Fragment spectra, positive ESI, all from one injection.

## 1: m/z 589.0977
abundant: 589.0970 [precursor], 571.0865 [C30H19O12+ (H2O lost)], 515.0606 [C27H15O11+ (C3H6O2 lost)], 511.0659 [C28H15O10+ (C2H6O3 lost)], 470.0624 [C26H14O9+•], 469.0552, 441.0602 [C25H13O8+], 313.0344 [C16H9O7+], 287.0551 [C15H11O6+], 259.0603 [C14H11O5+].
ID: Ion formula C30H21O13+; adduct and structure open. Likely class: Naphthopyrans. It comes off at 352 s.

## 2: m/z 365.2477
abundant: 365.2484 [precursor], 347.2375 [C25H31O+ (H2O lost)]. less abundant: 325.1411, 319.2419 [C24H31+ (CH2O2 lost)], 198.1128, 147.1169 [C11H15+], 133.1013 [C10H13+], 107.0856 [C8H11+], 95.0856 [C7H11+], 81.0700 [C6H9+].
ID: Tentative composition C25H33O2+. It comes off at 336 s.

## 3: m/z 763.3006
abundant: 382.1548 [C24H20N3O2+], 249.0659 [C15H9N2O2+]. less abundant: 383.1581, 351.1129 [C23H15N2O2+], 134.0965 [C9H12N+]. low abundance: 323.1179 [C22H15N2O+].
ID: Ion formula C48H39N6O4+; adduct and structure open. Likely class: Pyrimidodiazepines. It comes off at 346 s.

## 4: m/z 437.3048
abundant: 437.3062 [precursor], 85.0648 [C5H9O+]. less abundant: 297.1852 [C20H25O2+], 203.1068 [C13H15O2+], 175.1482 [C13H19+], 173.1325 [C13H17+], 139.1118 [C9H15O+], 111.0805 [C7H11O+], 99.0805 [C6H11O+], 95.0856 [C7H11+].
ID: Ion formula C29H41O3+; adduct and structure open. It comes off at 416 s.

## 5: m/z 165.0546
abundant: 137.0598 [C8H9O2+ (CO lost)], 121.0648 [C8H9O+ (CO2 lost)], 93.0699 [C7H9+ (C2O3 lost)], 91.0543 [C7H7+ (C2H2O3 lost)]. less abundant: 147.0441 [C9H7O2+ (H2O lost)], 119.0492 [C8H7O+ (CH2O2 lost)], 109.0648 [C7H9O+ (C2O2 lost)], 103.0543 [C8H7+ (CH2O3 lost)], 95.0492, 81.0699.
ID: Level 3: related to the [M+H]+ ion of 6-Hydroxy-4-methylcoumarin, 6-Hydroxy-4-methyl-2-benzopyrone, Cc1cc(=O)oc2ccc(O)cc12, with -C (-12.0000 Da). That gives C9H8O3 ([M+H]+). The scaffold is a hypothesis. It comes off at 322 s.

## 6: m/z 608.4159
abundant: 608.4161 [precursor], 398.3629 [C24H48NO3+], 142.1228 [C8H16NO+], 60.0447 [C2H6NO+]. less abundant: 352.1755 [C18H26NO6+], 300.2897 [C18H38NO2+], 282.2791 [C18H36NO+], 193.0496 [C10H9O4+], 98.0965 [C6H12N+], 74.0601 [C3H8NO+].
ID: Ion C34H58NO8+, likely [M+H]+ of C34H57NO8; structure open. It comes off at 401 s.

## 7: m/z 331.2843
abundant: 313.2737 [C19H37O3+ (H2O lost)], 163.1483 [C12H19+], 109.1013 [C8H13+], 97.1013 [C7H13+], 95.0856 [C7H11+], 83.0856 [C6H11+], 81.0700 [C6H9+], 71.0856 [C5H11+], 69.0700 [C5H9+], 57.0702 [C4H9+].
ID: Ion C19H39O4+, likely [M+H]+ of C19H38O4; structure open. It comes off at 411 s.

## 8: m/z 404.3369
abundant: 404.3371 [precursor], 146.0812 [C6H12NO3+], 86.0601 [C4H8NO+]. less abundant: 386.3263 [C22H44NO4+ (H2O lost)], 344.2561, 326.3053 [C20H40NO2+ (C2H6O3 lost)], 116.0707 [C5H10NO2+], 104.0707 [C4H10NO2+], 88.0757 [C4H10NO+], 69.0700 [C5H9+].
ID: Ion formula C22H46NO5+; adduct and structure open. It comes off at 381 s.

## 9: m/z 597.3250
abundant: 597.3248 [precursor], 537.3045 [C27H46NaO9+ (C2H4O2 lost)]. less abundant: 538.3076, 337.2738 [C21H37O3+], 273.0754 [C15H13O5+]. low abundance: 580.0649, 562.1808, 243.0651 [C14H11O4+], 95.0856 [C7H11+], 81.0699 [C6H9+].
ID: Ion C29H50NaO11+, likely [M+Na]+ of C29H50O11; structure open. It comes off at 359 s.

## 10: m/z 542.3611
abundant: 184.0734 [C5H15NO4P+]. less abundant: 542.3613 [precursor], 124.9999 [C2H6O4P+], 104.1070 [C5H14NO+], 86.0964 [C5H12N+], 60.0810 [C3H10N+].
ID: Ion formula C29H53NO6P+; adduct and structure open. It comes off at 378 s.
Possible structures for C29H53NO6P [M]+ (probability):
  CCCCCC=CCC=CCC=CCC=CCCCC(=O)OC(CC)COP(=O)(O)OCC[N+](C)(C)C 10%
  CC(CCC(=O)O)C1CCC2C3CCC4CC(OP(=O)(O)OCC[N+](C)(C)C)CCC4(C)C3CCC12C 4%
  not listed 86%

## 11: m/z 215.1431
abundant: 215.1432 [precursor], 173.0963 [C12H13O+ (C3H6 lost)], 172.0970, 133.1012 [C10H13+ (C5H6O lost)], 119.0856 [C9H11+ (C6H8O lost)]. less abundant: 197.1326 [C15H17+ (H2O lost)], 187.1482 [C14H19+ (CO lost)], 159.1168 [C12H15+ (C3H4O lost)], 159.0805 [C11H11O+ (C4H8 lost)], 145.1012 [C11H13+ (C4H6O lost)].
ID: Ion formula C15H19O+; adduct and structure open. May be an in-source fragment. It comes off at 331 s.

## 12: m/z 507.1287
abundant: 507.1250 [precursor], 489.1165, 471.1075 [C27H19O8+ (2 H2O lost)]. less abundant: 490.1217, 472.1107, 456.0838, 278.1477.
ID: Ion C27H23O10+, likely [M+H]+ of C27H22O10; structure open. It comes off at 331 s.
Possible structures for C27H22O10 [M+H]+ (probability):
  COc1c2c(c(O)c3c1C(O)Cc1cc(CC(C)O)c(C(=O)O)c(O)c1-3)C(=O)c1cccc(O)c1C2=O 35%
  not listed 65%

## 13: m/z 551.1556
abundant: 551.1561 [precursor], 489.1548 [C28H25O8+ (CH2O3 lost)], 445.1652 [C27H25O6+], 95.0856 [C7H11+]. less abundant: 533.1474, 393.0600 [C21H13O8+], 376.0937 [C22H16O6+•], 349.0705 [C20H13O6+], 123.0805 [C8H11O+], 81.0699 [C6H9+].
ID: Ion formula C29H27O11+; adduct and structure open. It comes off at 324 s.

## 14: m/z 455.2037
abundant: 455.2043 [precursor], 223.0578 [C9H12NaO5+]. less abundant: 393.2037 [C23H30NaO4+ (CH2O3 lost)], 255.1357 [C15H20NaO2+], 205.0473 [C9H10NaO4+], 161.0574 [C8H10NaO2+]. low abundance: 438.2275, 437.1937 [C24H30NaO6+ (H2O lost)], 394.2048, 142.0477.
ID: Ion C24H32NaO7+, likely [M+Na]+ of C24H32O7; structure open. It comes off at 332 s.

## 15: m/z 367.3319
abundant: 367.3320 [precursor], 306.2792 [C20H36NO+ (C2H7NO lost)]. less abundant: 350.3050 [C22H40NO2+ (NH3 lost)], 349.2526, 307.2824, 95.0856 [C7H11+]. low abundance: 321.2574, 88.0757 [C4H10NO+], 81.0700 [C6H9+].
ID: Ion C22H43N2O2+, likely [M+H]+ of C22H42N2O2; structure open. Likely class: Carboximidic acids and derivatives. It comes off at 372 s.
Possible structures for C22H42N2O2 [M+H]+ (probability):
  N-[2-(2-hydroxyethylamino)ethyl]octadeca-9,12-dienamide, CCCCCC=CCC=CCCCCCCCC(=O)NCCNCCO 50%
  not listed 50%

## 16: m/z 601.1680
abundant: 601.1681 [precursor]. less abundant: 583.1573 [C31H28NaO10+ (H2O lost)], 294.0498 [C15H11NaO5+•], 293.0422 [C15H10NaO5+]. low abundance: 584.1611, 539.1684 [C30H28NaO8+ (CH2O3 lost)], 433.1258 [C23H22NaO7+], 295.0561, 271.0580 [C13H12NaO5+], 265.0473 [C14H10NaO4+].
ID: Ion C31H30NaO11+, likely [M+Na]+ of C31H30O11; structure open. It comes off at 347 s.

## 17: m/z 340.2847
abundant: 340.2870 [precursor], 322.2741 [C20H36NO2+ (H2O lost)], 62.0603 [C2H8NO+]. less abundant: 262.2530, 95.0856 [C7H11+], 81.0700 [C6H9+], 72.0445, 71.0856 [C5H11+], 69.0700 [C5H9+], 67.0544 [C5H7+].
ID: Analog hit: NAE 18:2 | [M+H]+ | delta +15.9949 | +O. So [M+H]+ of C20H37NO3. The scaffold is a hypothesis. It comes off at 370 s.

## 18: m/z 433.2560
abundant: 433.2558 [precursor], 273.2215 [C19H29O+]. less abundant: 415.3205, 414.3073, 373.2349 [C21H34NaO4+ (C2H4O2 lost)], 317.2086 [C18H30NaO3+], 272.2093, 271.2059 [C19H27O+], 255.2110 [C19H27+], 161.1325 [C12H17+].
ID: Ion C23H38NaO6+, likely [M+Na]+ of C23H38O6; structure open. It comes off at 413 s.

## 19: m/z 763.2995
abundant: 382.1548 [C24H20N3O2+], 249.0659 [C15H9N2O2+]. less abundant: 419.1740, 383.1570, 279.1268, 134.0965 [C9H12N+]. low abundance: 250.0697.
ID: Ion formula C48H39N6O4+; adduct and structure open. Likely class: Pyrimidodiazepines. It comes off at 325 s.

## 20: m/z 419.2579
abundant: 419.2580 [precursor], 319.1691 [C22H23O2+], 307.1692 [C21H23O2+], 279.1380 [C19H19O2+], 253.1224 [C17H17O2+], 99.0805 [C6H11O+], 95.0856 [C7H11+]. less abundant: 293.1536 [C20H21O2+], 187.0755 [C12H11O2+], 179.1431 [C12H19O+].
ID: Tentative composition C28H35O3+. It comes off at 369 s.

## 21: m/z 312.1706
abundant: 312.1706 [precursor], 144.0809 [C10H10N+], 143.0731 [C10H9N+•]. less abundant: 199.0869 [C12H11N2O+], 171.0917 [C11H11N2+], 145.0842, 141.1023 [C7H13N2O+], 130.0652 [C9H8N+]. low abundance: 169.0973 [C8H13N2O2+].
ID: Ion formula C18H22N3O2+; adduct and structure open. Likely class: Indoles and derivatives. It comes off at 320 s.

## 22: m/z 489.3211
abundant: 471.3109 [C29H43O5+ (H2O lost)], 413.2686 [C26H37O4+ (C3H8O2 lost)], 411.2894 [C27H39O3+ (C2H6O3 lost)], 392.0665, 287.2007 [C19H27O2+], 269.1902 [C19H25O+], 113.0598 [C6H9O2+], 95.0492 [C6H7O+], 85.0648 [C5H9O+]. less abundant: 299.2369 [C21H31O+].
ID: Ion formula C29H45O6+; adduct and structure open. Likely class: Steroids and steroid derivatives. It comes off at 377 s.

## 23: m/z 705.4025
abundant: 705.4021 [precursor]. less abundant: 543.3508 [C27H52NaO9+]. low abundance: 544.3540, 347.0949 [C12H20NaO10+], 229.1953 [C17H25+], 184.0734, 89.0597 [C4H9O2+], 81.0699 [C6H9+].
ID: Ion C33H62NaO14+, likely [M+Na]+ of C33H62O14; structure open. Likely class: Glycerolipids. It comes off at 416 s.

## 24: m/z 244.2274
abundant: 62.0603 [C2H8NO+]. less abundant: 244.2284 [precursor], 227.2006 [C14H27O2+ (NH3 lost)], 147.1170, 133.1013 [C10H13+], 119.0857 [C9H11+], 95.0855 [C7H11+], 81.0700 [C6H9+], 71.0856 [C5H11+], 57.0702 [C4H9+].
ID: N-acylethanolamine; NAE 12:0; C14H29NO2; [M+H]+. It comes off at 353 s.

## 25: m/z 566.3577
abundant: 566.3577 [precursor], 507.2846 [C26H45NaO6P+ (C3H9N lost)], 206.0554 [C5H14NNaO4P+], 146.9818 [C2H5NaO4P+]. less abundant: 508.2882, 383.2919, 86.0965 [C5H12N+].
ID: Ion formula C29H54NNaO6P+; adduct and structure open. Another ion of the same compound would help confirm this. It comes off at 399 s.

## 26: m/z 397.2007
abundant: 215.1431 [C15H19O+], 187.1482 [C14H19+], 119.0856 [C9H11+]. less abundant: 173.0962 [C12H13O+], 165.0547 [C9H9O3+], 159.0805 [C11H11O+], 145.1012 [C11H13+], 133.1012 [C10H13+], 121.0648 [C8H9O+], 107.0856 [C8H11+].
ID: Tentative composition C24H29O5+. Another ion of the same compound would help confirm this. It comes off at 322 s.

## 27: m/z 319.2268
abundant: 319.2269 [precursor], 177.1275 [C12H17O+]. less abundant: 135.0805 [C9H11O+]. low abundance: 278.1752, 263.1643 [C16H23O3+ (C4H8 lost)], 178.1309, 109.0648 [C7H9O+], 97.0649 [C6H9O+], 95.0856 [C7H11+], 60.0447.
ID: Ion C20H31O3+, likely [M+H]+ of C20H30O3; structure open. It comes off at 413 s.

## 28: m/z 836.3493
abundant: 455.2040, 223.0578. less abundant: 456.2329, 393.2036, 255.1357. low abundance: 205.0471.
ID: No annotation. It comes off at 324 s.

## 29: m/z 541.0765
abundant: 541.0764 [precursor], 523.0657 [C29H15O10+ (H2O lost)], 480.0473. less abundant: 524.0691, 497.0871 [C28H17O9+ (CO2 lost)], 495.0708 [C28H15O9+ (CH2O2 lost)], 464.0521, 233.0445. low abundance: 496.0745, 467.0761 [C27H15O8+ (C2H2O3 lost)].
ID: Ion C29H17O11+, likely [M+H]+ of C29H16O11; structure open. It comes off at 329 s.

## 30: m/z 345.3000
abundant: 313.2200, 111.1169 [C8H15+], 109.1013 [C8H13+], 97.1013 [C7H13+], 95.0856 [C7H11+], 83.0856 [C6H11+], 81.0700 [C6H9+], 69.0700 [C5H9+], 60.0447, 57.0702 [C4H9+].
ID: Ion C20H41O4+, likely [M+H]+ of C20H40O4; structure open. Likely class: Fatty Acyls. It comes off at 405 s.

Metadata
Sample origin: Alternaria
Acquired on: Q Exactive
Method: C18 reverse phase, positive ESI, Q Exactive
Extract: ethyl acetate
Material: fungal culture extract
Time: 3 weeks
Study: Chemical and Genetic Fungal Diversity
